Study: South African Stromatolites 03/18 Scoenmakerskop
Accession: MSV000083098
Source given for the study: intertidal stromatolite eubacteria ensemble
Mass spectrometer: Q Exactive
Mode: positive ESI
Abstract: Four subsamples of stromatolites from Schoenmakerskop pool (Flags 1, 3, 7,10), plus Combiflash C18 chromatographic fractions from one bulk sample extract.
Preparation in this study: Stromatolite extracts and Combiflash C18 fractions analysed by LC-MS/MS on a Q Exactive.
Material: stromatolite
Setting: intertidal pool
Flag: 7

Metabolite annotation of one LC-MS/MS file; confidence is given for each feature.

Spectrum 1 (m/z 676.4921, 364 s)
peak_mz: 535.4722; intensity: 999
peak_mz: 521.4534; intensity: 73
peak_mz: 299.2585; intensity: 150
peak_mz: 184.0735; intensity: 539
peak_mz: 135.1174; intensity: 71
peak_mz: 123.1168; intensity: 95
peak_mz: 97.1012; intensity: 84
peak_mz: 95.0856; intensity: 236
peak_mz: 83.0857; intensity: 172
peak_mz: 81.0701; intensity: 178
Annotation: Ion formula C36H71NO8P+; adduct and structure open. Estimated probability 1.00.
Peaks: 81.0701 C6H9+; 83.0857 C6H11+; 95.0856 C7H11+; 97.1012 C7H13+; 123.1168 C9H15+; 135.1174 C10H15+; 184.0735 C5H15NO4P+; 299.2585 C18H35O3+; 535.4722 C34H63O4+

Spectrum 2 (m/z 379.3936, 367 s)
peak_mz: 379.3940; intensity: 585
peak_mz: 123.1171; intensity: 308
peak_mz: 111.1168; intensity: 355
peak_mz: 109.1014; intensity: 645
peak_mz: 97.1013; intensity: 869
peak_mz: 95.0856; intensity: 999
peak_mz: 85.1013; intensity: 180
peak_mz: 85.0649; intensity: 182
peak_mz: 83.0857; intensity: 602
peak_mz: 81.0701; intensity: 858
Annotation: Ion formula C26H51O+; adduct and structure open. Estimated probability 0.98.
Peaks: 81.0701 C6H9+; 83.0857 C6H11+; 85.0649 C5H9O+; 85.1013 C6H13+; 95.0856 C7H11+; 97.1013 C7H13+; 109.1014 C8H13+; 111.1168 C8H15+; 123.1171 C9H15+; 379.3940 precursor

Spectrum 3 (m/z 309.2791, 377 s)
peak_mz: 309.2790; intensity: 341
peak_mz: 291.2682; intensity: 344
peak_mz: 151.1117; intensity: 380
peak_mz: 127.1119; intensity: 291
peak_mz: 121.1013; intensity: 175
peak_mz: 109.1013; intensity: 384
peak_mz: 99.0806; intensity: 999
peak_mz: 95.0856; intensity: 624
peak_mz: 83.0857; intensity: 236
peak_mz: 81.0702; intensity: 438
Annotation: Likely formula C20H36O2 ([M+H]+, ion C20H37O2+). Estimated probability 0.81.
Peaks: 81.0702 C6H9+; 83.0857 C6H11+; 95.0856 C7H11+; 99.0806 C6H11O+; 109.1013 C8H13+; 121.1013 C9H13+; 127.1119 C8H15O+; 151.1117 C10H15O+; 291.2682 C20H35O+ (H2O lost); 309.2790 precursor
